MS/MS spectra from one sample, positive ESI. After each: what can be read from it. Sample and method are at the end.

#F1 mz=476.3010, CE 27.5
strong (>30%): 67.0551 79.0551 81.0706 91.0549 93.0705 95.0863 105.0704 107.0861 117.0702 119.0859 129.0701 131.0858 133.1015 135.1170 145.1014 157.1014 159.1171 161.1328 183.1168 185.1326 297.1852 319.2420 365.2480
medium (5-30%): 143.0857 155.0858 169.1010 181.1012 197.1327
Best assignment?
Composition C27H42NO6+; not identified further.
Peaks:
- 365.2480 C25H33O2+
- 319.2420 C24H31+
- 297.1852 C20H25O2+
- 197.1327 C15H17+
- 185.1326 C14H17+
- 183.1168 C14H15+
- 181.1012 C14H13+
- 169.1010 C13H13+
- 161.1328 C12H17+
- 159.1171 C12H15+
- 157.1014 C12H13+
- 155.0858 C12H11+
- 145.1014 C11H13+
- 143.0857 C11H11+
- 135.1170 C10H15+
- 133.1015 C10H13+
- 131.0858 C10H11+
- 129.0701 C10H9+
- 119.0859 C9H11+
- 117.0702 C9H9+
- 107.0861 C8H11+
- 105.0704 C8H9+
- 95.0863 C7H11+
- 93.0705 C7H9+
- 91.0549 C7H7+
- 81.0706 C6H9+
- 79.0551 C6H7+
- 67.0551 C5H7+

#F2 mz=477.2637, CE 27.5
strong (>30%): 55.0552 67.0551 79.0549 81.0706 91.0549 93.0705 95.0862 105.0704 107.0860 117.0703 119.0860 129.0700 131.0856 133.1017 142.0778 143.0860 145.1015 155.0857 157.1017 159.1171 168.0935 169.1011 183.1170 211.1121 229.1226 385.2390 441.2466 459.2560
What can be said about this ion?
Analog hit: Gitoxigenin | CC12CCC(O)CC1CCC1C2CCC2(C)C(C3=CC(=O)OC3)C(O)CC12O | [M+H-H2O]+ | delta +104.0262 | +C7H4O. Ion formula C30H37O5+. The formula is firmer than the structure.
Peaks:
- 211.1121 C15H15O+
- 183.1170 C14H15+
- 169.1011 C13H13+
- 159.1171 C12H15+
- 157.1017 C12H13+
- 155.0857 C12H11+
- 145.1015 C11H13+
- 143.0860 C11H11+
- 142.0778 C11H10+•
- 133.1017 C10H13+
- 131.0856 C10H11+
- 129.0700 C10H9+
- 119.0860 C9H11+
- 117.0703 C9H9+
- 107.0860 C8H11+
- 105.0704 C8H9+
- 95.0862 C7H11+
- 93.0705 C7H9+
- 91.0549 C7H7+
- 81.0706 C6H9+
- 79.0549 C6H7+
- 67.0551 C5H7+

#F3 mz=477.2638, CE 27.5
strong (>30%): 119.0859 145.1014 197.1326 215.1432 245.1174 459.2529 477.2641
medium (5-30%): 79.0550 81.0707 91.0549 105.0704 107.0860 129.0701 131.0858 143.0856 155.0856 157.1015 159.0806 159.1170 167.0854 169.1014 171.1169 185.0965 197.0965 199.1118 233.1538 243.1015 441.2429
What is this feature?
Ion formula probably C30H37O5+.
Peaks:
- 477.2641 precursor
- 459.2529 C30H35O4+
- 441.2429 C30H33O3+
- 245.1174 C15H17O3+
- 243.1015 C15H15O3+
- 233.1538 C15H21O2+
- 215.1432 C15H19O+
- 199.1118 C14H15O+
- 197.1326 C15H17+
- 197.0965 C14H13O+
- 185.0965 C13H13O+
- 171.1169 C13H15+
- 169.1014 C13H13+
- 167.0854 C13H11+
- 159.1170 C12H15+
- 159.0806 C11H11O+
- 157.1015 C12H13+
- 155.0856 C12H11+
- 145.1014 C11H13+
- 143.0856 C11H11+
- 131.0858 C10H11+
- 129.0701 C10H9+
- 119.0859 C9H11+
- 107.0860 C8H11+
- 105.0704 C8H9+
- 91.0549 C7H7+
- 81.0707 C6H9+
- 79.0550 C6H7+

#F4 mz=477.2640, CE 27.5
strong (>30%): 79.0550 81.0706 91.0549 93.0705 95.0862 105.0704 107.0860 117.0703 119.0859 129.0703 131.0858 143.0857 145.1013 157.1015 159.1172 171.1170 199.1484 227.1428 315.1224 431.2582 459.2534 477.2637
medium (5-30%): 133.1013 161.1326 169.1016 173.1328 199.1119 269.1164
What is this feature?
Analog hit: FA 20:5;O | [M+H-H2O]+ | delta +176.0473 | +C10H8O3. That gives C30H37O5+. Treat the relationship as a lead only.
Peaks:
- 477.2637 precursor
- 459.2534 C30H35O4+
- 199.1484 C15H19+
- 199.1119 C14H15O+
- 173.1328 C13H17+
- 171.1170 C13H15+
- 169.1016 C13H13+
- 161.1326 C12H17+
- 159.1172 C12H15+
- 157.1015 C12H13+
- 145.1013 C11H13+
- 143.0857 C11H11+
- 133.1013 C10H13+
- 131.0858 C10H11+
- 129.0703 C10H9+
- 119.0859 C9H11+
- 117.0703 C9H9+
- 107.0860 C8H11+
- 105.0704 C8H9+
- 95.0862 C7H11+
- 93.0705 C7H9+
- 91.0549 C7H7+
- 81.0706 C6H9+
- 79.0550 C6H7+

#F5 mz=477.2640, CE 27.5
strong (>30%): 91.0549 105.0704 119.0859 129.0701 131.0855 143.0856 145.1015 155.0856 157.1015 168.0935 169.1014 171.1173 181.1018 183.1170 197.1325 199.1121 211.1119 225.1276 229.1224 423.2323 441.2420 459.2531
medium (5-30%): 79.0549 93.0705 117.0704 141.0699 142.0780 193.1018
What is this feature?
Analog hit: Gitoxigenin | CC12CCC(O)CC1CCC1C2CCC2(C)C(C3=CC(=O)OC3)C(O)CC12O | [M+H-H2O]+ | delta +104.0262 | +C7H4O. Ion formula C30H37O5+. The link is tentative.
Peaks:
- 459.2531 C30H35O4+
- 423.2323 C30H31O2+
- 225.1276 C16H17O+
- 211.1119 C15H15O+
- 199.1121 C14H15O+
- 197.1325 C15H17+
- 183.1170 C14H15+
- 181.1018 C14H13+
- 171.1173 C13H15+
- 169.1014 C13H13+
- 157.1015 C12H13+
- 155.0856 C12H11+
- 145.1015 C11H13+
- 143.0856 C11H11+
- 142.0780 C11H10+•
- 141.0699 C11H9+
- 131.0855 C10H11+
- 129.0701 C10H9+
- 119.0859 C9H11+
- 117.0704 C9H9+
- 105.0704 C8H9+
- 93.0705 C7H9+
- 91.0549 C7H7+
- 79.0549 C6H7+

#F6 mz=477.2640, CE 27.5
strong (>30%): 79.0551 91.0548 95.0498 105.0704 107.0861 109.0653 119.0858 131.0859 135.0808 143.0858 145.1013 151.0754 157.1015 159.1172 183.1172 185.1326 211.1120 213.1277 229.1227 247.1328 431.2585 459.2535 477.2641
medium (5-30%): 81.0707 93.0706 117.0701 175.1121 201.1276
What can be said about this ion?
Composition C30H37O5+; not identified further.
Peaks:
- 477.2641 precursor
- 459.2535 C30H35O4+
- 431.2585 C29H35O3+
- 247.1328 C15H19O3+
- 229.1227 C15H17O2+
- 213.1277 C15H17O+
- 211.1120 C15H15O+
- 201.1276 C14H17O+
- 185.1326 C14H17+
- 183.1172 C14H15+
- 175.1121 C12H15O+
- 159.1172 C12H15+
- 157.1015 C12H13+
- 151.0754 C9H11O2+
- 145.1013 C11H13+
- 143.0858 C11H11+
- 135.0808 C9H11O+
- 131.0859 C10H11+
- 119.0858 C9H11+
- 117.0701 C9H9+
- 109.0653 C7H9O+
- 107.0861 C8H11+
- 105.0704 C8H9+
- 95.0498 C6H7O+
- 93.0706 C7H9+
- 91.0548 C7H7+
- 81.0707 C6H9+
- 79.0551 C6H7+

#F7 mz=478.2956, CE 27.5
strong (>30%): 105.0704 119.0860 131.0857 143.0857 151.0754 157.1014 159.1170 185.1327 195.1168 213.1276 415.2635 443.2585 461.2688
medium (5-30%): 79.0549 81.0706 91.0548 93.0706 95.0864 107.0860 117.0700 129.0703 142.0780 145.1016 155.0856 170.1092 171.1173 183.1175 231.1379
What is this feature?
Composition C30H40NO4+; not identified further.
Peaks:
- 461.2688 C30H37O4+
- 443.2585 C30H35O3+
- 415.2635 C29H35O2+
- 231.1379 C15H19O2+
- 213.1276 C15H17O+
- 195.1168 C15H15+
- 185.1327 C14H17+
- 183.1175 C14H15+
- 171.1173 C13H15+
- 170.1092 C13H14+•
- 159.1170 C12H15+
- 157.1014 C12H13+
- 155.0856 C12H11+
- 151.0754 C9H11O2+
- 145.1016 C11H13+
- 143.0857 C11H11+
- 142.0780 C11H10+•
- 131.0857 C10H11+
- 129.0703 C10H9+
- 119.0860 C9H11+
- 117.0700 C9H9+
- 107.0860 C8H11+
- 105.0704 C8H9+
- 95.0864 C7H11+
- 93.0706 C7H9+
- 91.0548 C7H7+
- 81.0706 C6H9+
- 79.0549 C6H7+

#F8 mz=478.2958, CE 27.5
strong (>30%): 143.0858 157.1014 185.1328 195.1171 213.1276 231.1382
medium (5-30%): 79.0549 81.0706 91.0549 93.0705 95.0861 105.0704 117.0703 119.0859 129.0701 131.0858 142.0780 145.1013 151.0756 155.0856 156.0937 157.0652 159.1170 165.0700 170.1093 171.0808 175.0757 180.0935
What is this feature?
Composition C30H40NO4+; not identified further.
Peaks:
- 231.1382 C15H19O2+
- 213.1276 C15H17O+
- 195.1171 C15H15+
- 185.1328 C14H17+
- 180.0935 C14H12+•
- 175.0757 C11H11O2+
- 171.0808 C12H11O+
- 170.1093 C13H14+•
- 165.0700 C13H9+
- 159.1170 C12H15+
- 157.1014 C12H13+
- 157.0652 C11H9O+
- 155.0856 C12H11+
- 151.0756 C9H11O2+
- 145.1013 C11H13+
- 143.0858 C11H11+
- 142.0780 C11H10+•
- 131.0858 C10H11+
- 129.0701 C10H9+
- 119.0859 C9H11+
- 117.0703 C9H9+
- 105.0704 C8H9+
- 95.0861 C7H11+
- 93.0705 C7H9+
- 91.0549 C7H7+
- 81.0706 C6H9+
- 79.0549 C6H7+

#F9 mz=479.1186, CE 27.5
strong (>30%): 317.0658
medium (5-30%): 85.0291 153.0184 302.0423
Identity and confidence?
C22H22O12, seen as [M+H]+. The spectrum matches Isorhamnetin-3-O-glucoside, COc1cc(-c2oc3cc(O)cc(O)c3c(=O)c2OC2OC(CO)C(O)C(O)C2O)ccc1O (MSI level 2). Regioisomers cannot be ruled out by MS2.
Peaks:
- 317.0658 C16H13O7+
- 302.0423 C15H10O7+•
- 153.0184 C7H5O4+
- 85.0291 C4H5O2+

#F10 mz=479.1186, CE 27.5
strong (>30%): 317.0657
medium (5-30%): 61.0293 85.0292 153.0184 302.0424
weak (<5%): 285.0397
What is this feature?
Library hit: Isorhamnetin-3-O-glucoside; C22H22O12; [M+H]+; COc1cc(-c2oc3cc(O)cc(O)c3c(=O)c2OC2OC(CO)C(O)C(O)C2O)ccc1O. Stereochemistry is not determined.
Peaks:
- 317.0657 C16H13O7+
- 302.0424 C15H10O7+•
- 285.0397 C15H9O6+
- 153.0184 C7H5O4+
- 85.0292 C4H5O2+

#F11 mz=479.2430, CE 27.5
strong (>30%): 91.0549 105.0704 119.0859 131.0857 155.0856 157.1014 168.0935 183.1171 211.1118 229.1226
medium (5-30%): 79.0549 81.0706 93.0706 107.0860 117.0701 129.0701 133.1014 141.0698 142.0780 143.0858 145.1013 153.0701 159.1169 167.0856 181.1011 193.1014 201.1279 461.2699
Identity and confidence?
Precursor ion composition C29H35O6+; no structure assigned.
Peaks:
- 229.1226 C15H17O2+
- 211.1118 C15H15O+
- 201.1279 C14H17O+
- 193.1014 C15H13+
- 183.1171 C14H15+
- 181.1011 C14H13+
- 168.0935 C13H12+•
- 167.0856 C13H11+
- 159.1169 C12H15+
- 157.1014 C12H13+
- 155.0856 C12H11+
- 153.0701 C12H9+
- 145.1013 C11H13+
- 143.0858 C11H11+
- 142.0780 C11H10+•
- 141.0698 C11H9+
- 133.1014 C10H13+
- 131.0857 C10H11+
- 129.0701 C10H9+
- 119.0859 C9H11+
- 117.0701 C9H9+
- 107.0860 C8H11+
- 105.0704 C8H9+
- 93.0706 C7H9+
- 91.0549 C7H7+
- 81.0706 C6H9+
- 79.0549 C6H7+

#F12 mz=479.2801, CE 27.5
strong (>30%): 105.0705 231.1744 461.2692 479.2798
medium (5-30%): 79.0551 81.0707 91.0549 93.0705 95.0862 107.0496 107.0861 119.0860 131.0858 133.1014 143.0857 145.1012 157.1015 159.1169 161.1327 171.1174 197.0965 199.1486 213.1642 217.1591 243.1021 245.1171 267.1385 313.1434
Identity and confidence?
Formula only (level 4): C30H38O5, [M+H]+.
Peaks:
- 479.2798 precursor
- 461.2692 C30H37O4+
- 313.1434 C19H21O4+
- 267.1385 C18H19O2+
- 245.1171 C15H17O3+
- 243.1021 C15H15O3+
- 231.1744 C16H23O+
- 217.1591 C15H21O+
- 213.1642 C16H21+
- 199.1486 C15H19+
- 197.0965 C14H13O+
- 171.1174 C13H15+
- 161.1327 C12H17+
- 159.1169 C12H15+
- 157.1015 C12H13+
- 145.1012 C11H13+
- 143.0857 C11H11+
- 133.1014 C10H13+
- 131.0858 C10H11+
- 119.0860 C9H11+
- 107.0861 C8H11+
- 107.0496 C7H7O+
- 105.0705 C8H9+
- 95.0862 C7H11+
- 93.0705 C7H9+
- 91.0549 C7H7+
- 81.0707 C6H9+
- 79.0551 C6H7+

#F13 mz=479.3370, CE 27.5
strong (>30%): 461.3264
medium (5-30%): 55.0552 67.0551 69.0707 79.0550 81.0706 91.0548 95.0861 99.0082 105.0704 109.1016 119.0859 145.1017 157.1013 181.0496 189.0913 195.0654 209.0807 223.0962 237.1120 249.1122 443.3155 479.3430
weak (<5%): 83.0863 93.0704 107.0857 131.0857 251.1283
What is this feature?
Composition C28H47O6+; not identified further.
Peaks:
- 479.3430 precursor
- 461.3264 C28H45O5+
- 443.3155 C28H43O4+
- 251.1283 C14H19O4+
- 249.1122 C14H17O4+
- 237.1120 C13H17O4+
- 223.0962 C12H15O4+
- 209.0807 C11H13O4+
- 195.0654 C10H11O4+
- 189.0913 C12H13O2+
- 181.0496 C9H9O4+
- 157.1013 C12H13+
- 145.1017 C11H13+
- 131.0857 C10H11+
- 119.0859 C9H11+
- 109.1016 C8H13+
- 107.0857 C8H11+
- 105.0704 C8H9+
- 99.0082 C4H3O3+
- 95.0861 C7H11+
- 93.0704 C7H9+
- 91.0548 C7H7+
- 83.0863 C6H11+
- 81.0706 C6H9+
- 79.0550 C6H7+
- 69.0707 C5H9+
- 67.0551 C5H7+
- 55.0552 C4H7+

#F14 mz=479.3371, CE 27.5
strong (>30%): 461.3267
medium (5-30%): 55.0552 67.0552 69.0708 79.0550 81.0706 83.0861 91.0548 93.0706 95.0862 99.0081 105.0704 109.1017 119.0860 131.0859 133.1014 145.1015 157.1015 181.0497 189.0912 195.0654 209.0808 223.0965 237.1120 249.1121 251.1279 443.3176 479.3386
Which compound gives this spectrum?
Composition C28H47O6+; not identified further.
Peaks:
- 479.3386 precursor
- 461.3267 C28H45O5+
- 443.3176 C28H43O4+
- 251.1279 C14H19O4+
- 249.1121 C14H17O4+
- 237.1120 C13H17O4+
- 223.0965 C12H15O4+
- 209.0808 C11H13O4+
- 195.0654 C10H11O4+
- 189.0912 C12H13O2+
- 181.0497 C9H9O4+
- 157.1015 C12H13+
- 145.1015 C11H13+
- 133.1014 C10H13+
- 131.0859 C10H11+
- 119.0860 C9H11+
- 109.1017 C8H13+
- 105.0704 C8H9+
- 99.0081 C4H3O3+
- 95.0862 C7H11+
- 93.0706 C7H9+
- 91.0548 C7H7+
- 83.0861 C6H11+
- 81.0706 C6H9+
- 79.0550 C6H7+
- 69.0708 C5H9+
- 67.0552 C5H7+
- 55.0552 C4H7+

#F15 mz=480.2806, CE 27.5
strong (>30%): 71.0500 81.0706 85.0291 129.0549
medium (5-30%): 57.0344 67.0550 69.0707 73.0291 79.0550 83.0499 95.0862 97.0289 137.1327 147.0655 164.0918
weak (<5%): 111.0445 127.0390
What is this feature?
C22H42NO10+; most likely C22H38O10 as [M+NH4]+. No structure assigned.
Peaks:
- 164.0918 C6H14NO4+
- 147.0655 C6H11O4+
- 137.1327 C10H17+
- 129.0549 C6H9O3+
- 127.0390 C6H7O3+
- 111.0445 C6H7O2+
- 97.0289 C5H5O2+
- 95.0862 C7H11+
- 85.0291 C4H5O2+
- 83.0499 C5H7O+
- 81.0706 C6H9+
- 79.0550 C6H7+
- 73.0291 C3H5O2+
- 71.0500 C4H7O+
- 69.0707 C5H9+
- 67.0550 C5H7+
- 57.0344 C3H5O+

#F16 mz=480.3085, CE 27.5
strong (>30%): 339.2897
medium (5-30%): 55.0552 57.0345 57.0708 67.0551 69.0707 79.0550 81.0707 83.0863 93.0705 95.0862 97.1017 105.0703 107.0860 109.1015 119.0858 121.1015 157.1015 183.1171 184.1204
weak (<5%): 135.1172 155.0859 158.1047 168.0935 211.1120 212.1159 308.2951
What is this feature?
Lipid: LPE 18:1 (C23H46NO7P, [M+H]+).
Peaks:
- 339.2897 C21H39O3+
- 308.2951 C20H38NO+
- 211.1120 C15H15O+
- 183.1171 C14H15+
- 157.1015 C12H13+
- 155.0859 C12H11+
- 135.1172 C10H15+
- 121.1015 C9H13+
- 119.0858 C9H11+
- 109.1015 C8H13+
- 107.0860 C8H11+
- 105.0703 C8H9+
- 97.1017 C7H13+
- 95.0862 C7H11+
- 93.0705 C7H9+
- 83.0863 C6H11+
- 81.0707 C6H9+
- 79.0550 C6H7+
- 69.0707 C5H9+
- 67.0551 C5H7+
- 57.0708 C4H9+
- 57.0345 C3H5O+
- 55.0552 C4H7+

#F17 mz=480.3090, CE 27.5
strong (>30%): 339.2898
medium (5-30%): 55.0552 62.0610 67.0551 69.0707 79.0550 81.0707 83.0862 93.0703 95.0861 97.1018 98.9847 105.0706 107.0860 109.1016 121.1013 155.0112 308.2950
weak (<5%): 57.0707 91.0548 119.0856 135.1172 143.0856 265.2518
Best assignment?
Lipid: LPE 18:1 (C23H46NO7P, [M+H]+). Double-bond position and branching are not determined.
Peaks:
- 339.2898 C21H39O3+
- 308.2950 C20H38NO+
- 155.0112 C3H8O5P+
- 143.0856 C11H11+
- 135.1172 C10H15+
- 121.1013 C9H13+
- 119.0856 C9H11+
- 109.1016 C8H13+
- 107.0860 C8H11+
- 105.0706 C8H9+
- 98.9847 H4O4P+
- 97.1018 C7H13+
- 95.0861 C7H11+
- 93.0703 C7H9+
- 91.0548 C7H7+
- 83.0862 C6H11+
- 81.0707 C6H9+
- 79.0550 C6H7+
- 69.0707 C5H9+
- 67.0551 C5H7+
- 62.0610 C2H8NO+
- 57.0707 C4H9+
- 55.0552 C4H7+

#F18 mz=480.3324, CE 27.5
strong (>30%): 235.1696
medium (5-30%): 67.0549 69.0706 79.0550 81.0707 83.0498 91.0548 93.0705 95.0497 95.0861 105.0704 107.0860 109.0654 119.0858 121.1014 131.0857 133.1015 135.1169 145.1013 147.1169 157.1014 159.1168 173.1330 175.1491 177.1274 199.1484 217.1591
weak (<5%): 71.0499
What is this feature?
C27H46NO6+; most likely C27H42O6 as [M+NH4]+. No structure assigned.
Peaks:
- 235.1696 C15H23O2+
- 217.1591 C15H21O+
- 199.1484 C15H19+
- 177.1274 C12H17O+
- 175.1491 C13H19+
- 173.1330 C13H17+
- 159.1168 C12H15+
- 157.1014 C12H13+
- 147.1169 C11H15+
- 145.1013 C11H13+
- 135.1169 C10H15+
- 133.1015 C10H13+
- 131.0857 C10H11+
- 121.1014 C9H13+
- 119.0858 C9H11+
- 109.0654 C7H9O+
- 107.0860 C8H11+
- 105.0704 C8H9+
- 95.0861 C7H11+
- 95.0497 C6H7O+
- 93.0705 C7H9+
- 91.0548 C7H7+
- 83.0498 C5H7O+
- 81.0707 C6H9+
- 79.0550 C6H7+
- 71.0499 C4H7O+
- 69.0706 C5H9+
- 67.0549 C5H7+

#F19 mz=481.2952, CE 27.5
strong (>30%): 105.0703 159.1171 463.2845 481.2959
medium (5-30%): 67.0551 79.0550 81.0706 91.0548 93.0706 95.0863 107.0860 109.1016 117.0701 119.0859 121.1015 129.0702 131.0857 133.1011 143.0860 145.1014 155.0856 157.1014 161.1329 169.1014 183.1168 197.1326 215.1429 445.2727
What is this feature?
Precursor ion composition C30H41O5+; no structure assigned.
Peaks:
- 481.2959 precursor
- 463.2845 C30H39O4+
- 215.1429 C15H19O+
- 197.1326 C15H17+
- 183.1168 C14H15+
- 169.1014 C13H13+
- 161.1329 C12H17+
- 159.1171 C12H15+
- 157.1014 C12H13+
- 155.0856 C12H11+
- 145.1014 C11H13+
- 143.0860 C11H11+
- 133.1011 C10H13+
- 131.0857 C10H11+
- 129.0702 C10H9+
- 121.1015 C9H13+
- 119.0859 C9H11+
- 117.0701 C9H9+
- 109.1016 C8H13+
- 107.0860 C8H11+
- 105.0703 C8H9+
- 95.0863 C7H11+
- 93.0706 C7H9+
- 91.0548 C7H7+
- 81.0706 C6H9+
- 79.0550 C6H7+
- 67.0551 C5H7+

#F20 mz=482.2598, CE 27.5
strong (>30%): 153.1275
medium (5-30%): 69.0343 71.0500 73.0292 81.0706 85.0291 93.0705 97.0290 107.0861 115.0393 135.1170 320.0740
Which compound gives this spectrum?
C21H40NO11+; most likely C21H36O11 as [M+NH4]+. No structure assigned.
Peaks:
- 153.1275 C10H17O+
- 135.1170 C10H15+
- 115.0393 C5H7O3+
- 107.0861 C8H11+
- 97.0290 C5H5O2+
- 93.0705 C7H9+
- 85.0291 C4H5O2+
- 81.0706 C6H9+
- 73.0292 C3H5O2+
- 71.0500 C4H7O+
- 69.0343 C4H5O+
Chance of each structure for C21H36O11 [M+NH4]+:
- C=CC1(C)CCC(C(C)(C)OC2OC(COC3OCC(O)(CO)C3O)C(O)C(O)C2O)O1 13%
- CC1(C)C2CCC(O)(COC3OC(COC4OCC(O)(CO)C4O)C(O)C(O)C3O)C1C2 4%
- CC1(C)OC2(C)CCC1CC2OC1OC(COC2OCC(O)(CO)C2O)C(O)C(O)C1O 4%
- Linalool oxide D 3-[apiosyl-(1->6)-glucoside], C=CC1(C)CCC(OC2OC(COC3OCC(O)(CO)C3O)C(O)C(O)C2O)C(C)(C)O1 4%
- not listed 75%

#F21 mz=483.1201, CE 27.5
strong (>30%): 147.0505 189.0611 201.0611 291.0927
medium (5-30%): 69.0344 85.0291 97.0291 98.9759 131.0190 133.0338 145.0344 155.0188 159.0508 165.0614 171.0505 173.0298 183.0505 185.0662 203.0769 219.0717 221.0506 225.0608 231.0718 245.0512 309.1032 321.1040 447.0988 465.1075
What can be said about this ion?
Unknown.

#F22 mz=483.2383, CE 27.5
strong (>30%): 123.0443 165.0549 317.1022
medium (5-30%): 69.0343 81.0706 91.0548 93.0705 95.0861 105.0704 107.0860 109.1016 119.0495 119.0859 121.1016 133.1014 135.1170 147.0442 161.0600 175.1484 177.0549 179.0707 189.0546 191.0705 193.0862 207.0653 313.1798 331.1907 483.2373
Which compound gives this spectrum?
Composition C28H35O7+; not identified further.
Peaks:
- 483.2373 precursor
- 331.1907 C20H27O4+
- 317.1022 C17H17O6+
- 313.1798 C20H25O3+
- 207.0653 C11H11O4+
- 193.0862 C11H13O3+
- 191.0705 C11H11O3+
- 189.0546 C11H9O3+
- 179.0707 C10H11O3+
- 177.0549 C10H9O3+
- 175.1484 C13H19+
- 165.0549 C9H9O3+
- 161.0600 C10H9O2+
- 147.0442 C9H7O2+
- 135.1170 C10H15+
- 133.1014 C10H13+
- 123.0443 C7H7O2+
- 121.1016 C9H13+
- 119.0859 C9H11+
- 119.0495 C8H7O+
- 109.1016 C8H13+
- 107.0860 C8H11+
- 105.0704 C8H9+
- 95.0861 C7H11+
- 93.0705 C7H9+
- 91.0548 C7H7+
- 81.0706 C6H9+
- 69.0343 C4H5O+

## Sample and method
Species named by the depositors: Laurus nobilis
MS platform: Q Exactive
Study: Reference metabolome of Laurus nobilis, several tissues, redundant spectra removed
